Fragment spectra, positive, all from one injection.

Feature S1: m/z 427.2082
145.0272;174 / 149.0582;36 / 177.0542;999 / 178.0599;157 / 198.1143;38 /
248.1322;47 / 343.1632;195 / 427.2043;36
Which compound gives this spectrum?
C20H31N2O8+; most likely C20H30N2O8 as [M+H]+. No structure assigned. Class: Cinnamic acids and derivatives. RT = 105 s.
Chance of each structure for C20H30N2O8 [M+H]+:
COc1cc(C=CC(=O)NCCCCNCC(=O)C(O)C(O)C(O)CO)ccc1O (in silico) 0.21
none of these 0.79
Peak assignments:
145.0272 C9H5O2+
177.0542 C10H9O3+
343.1632 C19H23N2O4+ loss of CH8O4
427.2043 C20H31N2O8+ (precursor)

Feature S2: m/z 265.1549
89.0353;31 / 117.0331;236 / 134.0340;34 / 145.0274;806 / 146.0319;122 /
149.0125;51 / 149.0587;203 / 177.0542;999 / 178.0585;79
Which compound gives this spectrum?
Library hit: Feruloylputrescine; C14H20N2O3; [M+H]+; COc1cc(C=CC(=O)NCCCCN)ccc1O. A positional isomer or stereoisomer could give the same spectrum. Compound class: Phenylpropanoids and polyketides > Cinnamic acids and derivatives. RT = 107 s.
Peak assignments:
89.0353 C2H5N2O2+
117.0331 C8H5O+
145.0274 C9H5O2+
149.0587 C9H9O2+ (*C=Cc1ccc(O)c(OC)c1)
177.0542 C10H9O3+ feruloyl acylium

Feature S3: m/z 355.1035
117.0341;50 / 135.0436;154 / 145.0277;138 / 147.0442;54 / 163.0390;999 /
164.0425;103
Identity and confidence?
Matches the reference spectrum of Chlorogenic Acid. Formula C16H18O9, ion [M+H]+, structure OC1CC(O)(C(=O)O)CC(OC(=O)C=Cc2ccc(O)c(O)c2)C1O. The spectrum does not separate it from Cryptochlorogenic acid (O=C(C=Cc1ccc(O)c(O)c1)OC1C(O)CC(O)(C(=O)O)CC1O). Belongs to Organooxygen compounds. RT = 119 s.
Peak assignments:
117.0341 C8H5O+
135.0436 C8H7O2+
145.0277 C9H5O2+
163.0390 C9H7O3+

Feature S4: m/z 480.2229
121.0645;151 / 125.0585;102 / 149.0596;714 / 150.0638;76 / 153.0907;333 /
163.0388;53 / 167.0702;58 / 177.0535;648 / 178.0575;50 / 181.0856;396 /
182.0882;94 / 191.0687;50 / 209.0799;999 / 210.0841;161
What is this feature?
C24H34NO9+; most likely C24H30O9 as [M+NH4]+. No structure assigned. RT = 190 s.
Peak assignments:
121.0645 C8H9O+
125.0585 C7H9O2+
149.0596 C9H9O2+
153.0907 C9H13O2+
163.0388 C9H7O3+
167.0702 C9H11O3+
177.0535 C10H9O3+
181.0856 C10H13O3+
191.0687 C11H11O3+
209.0799 C11H13O4+

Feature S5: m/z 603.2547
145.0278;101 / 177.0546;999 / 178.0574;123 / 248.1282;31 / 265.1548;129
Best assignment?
Ion formula C30H39N2O11+; adduct and structure open. RT = 199 s.
Peak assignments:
145.0278 C9H5O2+
177.0546 C10H9O3+
265.1548 C14H21N2O3+

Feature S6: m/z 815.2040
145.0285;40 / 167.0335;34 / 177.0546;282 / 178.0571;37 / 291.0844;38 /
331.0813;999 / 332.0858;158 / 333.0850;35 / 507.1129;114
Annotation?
Level 3: C38H38O20 | [M+H]+ | COc1cc(-c2cc(=O)c3c(O)cc(OC4OC(C(=O)O)C(O)C(O)C4OC4OC(COC(=O)C=Cc5ccc(O)cc5)C(O)C(O)C4O)cc3o2)cc(OC)c1O or isomer. RT = 233 s.
Peak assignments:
177.0546 C10H9O3+
291.0844 C15H15O6+
331.0813 C17H15O7+
507.1129 C23H23O13+

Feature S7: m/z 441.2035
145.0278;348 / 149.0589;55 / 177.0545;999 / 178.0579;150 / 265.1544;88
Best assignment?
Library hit: Diferuloyl putrescine; C24H28N2O6; [M+H]+; COc1cc(C=CC(=O)NCCCCNC(=O)C=Cc2ccc(O)c(OC)c2)ccc1O. Class: Benzenoids / Phenols. RT = 236 s.
Peak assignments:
145.0278 C9H5O2+
149.0589 C9H9O2+ (*C=Cc1ccc(O)c(OC)c1)
177.0545 C10H9O3+ feruloyl acylium
265.1544 C14H21N2O3+ (*NCCCCNC(=O)C=Cc1ccc(O)c(OC)c1)

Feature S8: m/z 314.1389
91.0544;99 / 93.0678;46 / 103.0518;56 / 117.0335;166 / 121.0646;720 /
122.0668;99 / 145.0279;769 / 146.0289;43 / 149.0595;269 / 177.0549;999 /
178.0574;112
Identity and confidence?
C18H19NO4, seen as [M+H]+. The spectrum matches feruloyltyramine, COc1cc(C=CC(=O)NCCc2ccc(O)cc2)ccc1O (MSI level 2). Class: Benzenoids / Phenols. RT = 236 s.
Peak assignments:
91.0544 C7H7+ benzyl/tropylium
117.0335 C8H5O+
121.0646 C8H9O+ (*CCc1ccc(O)cc1)
145.0279 C9H5O2+
149.0595 C9H9O2+ (*C=Cc1ccc(O)c(OC)c1)
177.0549 C10H9O3+ feruloyl acylium

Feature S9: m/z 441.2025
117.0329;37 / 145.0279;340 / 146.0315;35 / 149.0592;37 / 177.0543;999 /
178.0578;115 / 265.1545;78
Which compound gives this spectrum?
C24H28N2O6, seen as [M+H]+. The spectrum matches Diferuloyl putrescine, COc1cc(C=CC(=O)NCCCCNC(=O)C=Cc2ccc(O)c(OC)c2)ccc1O (MSI level 2). Belongs to Benzenoids > Phenols. RT = 241 s.
Peak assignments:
117.0329 C8H5O+
145.0279 C9H5O2+
149.0592 C9H9O2+ (*C=Cc1ccc(O)c(OC)c1)
177.0543 C10H9O3+ feruloyl acylium
265.1545 C14H21N2O3+ (*NCCCCNC(=O)C=Cc1ccc(O)c(OC)c1)

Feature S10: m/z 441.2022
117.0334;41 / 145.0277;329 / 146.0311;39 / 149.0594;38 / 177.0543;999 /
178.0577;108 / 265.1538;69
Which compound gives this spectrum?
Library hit: Diferuloyl putrescine; C24H28N2O6; [M+H]+; COc1cc(C=CC(=O)NCCCCNC(=O)C=Cc2ccc(O)c(OC)c2)ccc1O. Class: Benzenoids > Phenols. RT = 243 s.
Peak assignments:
117.0334 C8H5O+
145.0277 C9H5O2+
149.0594 C9H9O2+ (*C=Cc1ccc(O)c(OC)c1)
177.0543 C10H9O3+ feruloyl acylium
265.1538 C14H21N2O3+ (*NCCCCNC(=O)C=Cc1ccc(O)c(OC)c1)

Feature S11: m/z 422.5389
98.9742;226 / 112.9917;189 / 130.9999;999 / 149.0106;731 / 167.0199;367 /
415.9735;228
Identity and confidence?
Unassigned. RT = 246 s

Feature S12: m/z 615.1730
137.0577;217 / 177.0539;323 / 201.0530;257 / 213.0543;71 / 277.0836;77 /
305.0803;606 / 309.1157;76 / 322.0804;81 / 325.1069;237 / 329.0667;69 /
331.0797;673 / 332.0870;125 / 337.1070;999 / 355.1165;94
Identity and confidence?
Unassigned. RT = 263 s

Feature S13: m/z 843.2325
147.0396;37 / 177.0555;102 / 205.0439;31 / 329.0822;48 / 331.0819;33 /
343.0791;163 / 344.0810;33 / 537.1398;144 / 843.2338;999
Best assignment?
Smiglaside C (Not validated), COc1cc(C=CC(=O)OCC2OC(CO)(OC3OC(COC(C)=O)C(OC(C)=O)C(O)C3OC(C)=O)C(OC(=O)C=Cc3ccc(O)c(OC)c3)C2O)ccc1O or a close isomer (C38H44O20, [M+Na]+). Class: Carboxylic acids and derivatives. RT = 275 s.
Chance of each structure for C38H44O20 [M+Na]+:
Smiglaside C (Not validated), COc1cc(C=CC(=O)OCC2OC(CO)(OC3OC(COC(C)=O)C(OC(C)=O)C(O)C3OC(C)=O)C(OC(=O)C=Cc3ccc(O)c(OC)c3)C2O)ccc1O 0.41
COc1cc(C=CC(=O)OCC2OC(COC(C)=O)(OC3OC(COC(C)=O)C(O)C(O)C3OC(C)=O)C(OC(=O)C=Cc3ccc(O)c(OC)c3)C2O)ccc1O 0.04
none of these 0.55
Peak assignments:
177.0555 C10H9O3+
331.0819 C17H15O7+
843.2338 C38H44NaO20+ (precursor)

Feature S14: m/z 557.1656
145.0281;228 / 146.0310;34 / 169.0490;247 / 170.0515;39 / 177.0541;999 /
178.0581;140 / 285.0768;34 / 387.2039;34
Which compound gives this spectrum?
Ion formula C28H29O12+; adduct and structure open. Class: Cinnamic acids and derivatives. RT = 285 s.
Peak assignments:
145.0281 C9H5O2+
169.0490 C8H9O4+
177.0541 C10H9O3+

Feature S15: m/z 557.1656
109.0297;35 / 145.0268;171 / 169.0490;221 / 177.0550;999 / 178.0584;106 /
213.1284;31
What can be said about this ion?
Ion formula C28H29O12+; adduct and structure open. Class: Cinnamic acids and derivatives. RT = 289 s.
Peak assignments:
145.0268 C9H5O2+
169.0490 C8H9O4+
177.0550 C10H9O3+

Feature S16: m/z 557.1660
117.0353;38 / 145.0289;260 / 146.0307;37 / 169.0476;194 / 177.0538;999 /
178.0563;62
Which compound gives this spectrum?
Ion formula C28H29O12+; adduct and structure open. Class: Cinnamic acids and derivatives. RT = 299 s.
Peak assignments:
145.0289 C9H5O2+
177.0538 C10H9O3+

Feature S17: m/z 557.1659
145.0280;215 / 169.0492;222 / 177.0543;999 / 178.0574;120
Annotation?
Ion formula C28H29O12+; adduct and structure open. Class: Cinnamic acids and derivatives. RT = 302 s.
Peak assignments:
145.0280 C9H5O2+
169.0492 C8H9O4+
177.0543 C10H9O3+

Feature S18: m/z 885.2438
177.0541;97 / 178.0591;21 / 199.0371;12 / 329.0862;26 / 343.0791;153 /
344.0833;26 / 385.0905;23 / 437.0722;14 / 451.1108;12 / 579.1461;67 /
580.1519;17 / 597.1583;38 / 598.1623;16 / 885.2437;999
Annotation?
COc1cc(C=CC(=O)OCC2OC(COC(C)=O)(OC3OC(COC(C)=O)C(OC(C)=O)C(O)C3OC(C)=O)C(OC(=O)C=Cc3ccc(O)c(OC)c3)C2O)ccc1O or a close isomer (C40H46O21, [M+Na]+). Class: Carboxylic acids and derivatives. RT = 302 s.
Chance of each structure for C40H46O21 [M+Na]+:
COc1cc(C=CC(=O)OCC2OC(COC(C)=O)(OC3OC(COC(C)=O)C(OC(C)=O)C(O)C3OC(C)=O)C(OC(=O)C=Cc3ccc(O)c(OC)c3)C2O)ccc1O 0.17
COc1cc(C=CC(=O)OCC2OC(COC(C)=O)(OC3OC(COC(C)=O)C(O)C(OC(C)=O)C3OC(C)=O)C(OC(=O)C=Cc3ccc(O)c(OC)c3)C2O)ccc1O 0.10
COc1cc(C=CC(=O)OCC2OC(COC(C)=O)(OC3OC(COC(C)=O)C(OC(C)=O)C(OC(C)=O)C3O)C(OC(=O)C=Cc3ccc(O)c(OC)c3)C2O)ccc1O 0.06
COc1cc(C=CC(=O)OCC2OC(CO)(OC3OC(COC(C)=O)C(OC(C)=O)C(O)C3OC(C)=O)C(OC(=O)C=Cc3ccc(OC(C)=O)c(OC)c3)C2O)ccc1O (in silico) 0.04
none of these 0.63
Peak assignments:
177.0541 C10H9O3+
885.2437 C40H46NaO21+ (precursor)

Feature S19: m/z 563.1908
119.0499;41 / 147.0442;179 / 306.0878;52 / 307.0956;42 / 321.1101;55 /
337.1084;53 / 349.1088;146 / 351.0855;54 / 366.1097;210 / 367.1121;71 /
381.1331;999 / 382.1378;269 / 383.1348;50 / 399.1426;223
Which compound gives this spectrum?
Ion formula C31H31O10+; adduct and structure open. RT = 303 s.
Peak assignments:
119.0499 C8H7O+
147.0442 C9H7O2+
307.0956 C19H15O4+
321.1101 C20H17O4+
337.1084 C20H17O5+
349.1088 C21H17O5+
351.0855 C20H15O6+
381.1331 C22H21O6+
399.1426 C22H23O7+

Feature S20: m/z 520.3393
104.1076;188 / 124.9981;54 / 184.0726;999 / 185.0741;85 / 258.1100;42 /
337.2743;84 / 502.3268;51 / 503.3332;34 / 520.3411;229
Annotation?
[M+H]+ of LPC 18:2, C26H50NO7P (rule-based lipid annotation). RT = 376 s.
Peak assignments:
104.1076 C5H14NO+
184.0726 C5H15NO4P+
337.2743 C21H37O3+
502.3268 C26H49NO6P+ loss of H2O
520.3411 C26H51NO7P+ (precursor)

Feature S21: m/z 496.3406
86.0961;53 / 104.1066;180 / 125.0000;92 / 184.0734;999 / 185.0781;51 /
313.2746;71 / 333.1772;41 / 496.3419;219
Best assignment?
[M+H]+ of LPC 16:0, C24H50NO7P (rule-based lipid annotation). RT = 388 s.
Peak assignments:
86.0961 C5H12N+
104.1066 C5H14NO+
125.0000 C2H6O4P+
184.0734 C5H15NO4P+
313.2746 C19H37O3+
496.3419 C24H51NO7P+ (precursor)

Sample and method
Organism: Mus musculus
MS platform: maXis
Study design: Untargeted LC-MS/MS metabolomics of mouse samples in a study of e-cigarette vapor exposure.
Sample: method: C18 reversed-phase UHPLC, positive mode, maXis Impact; extract: methanol
Study: SEED - - E-cig
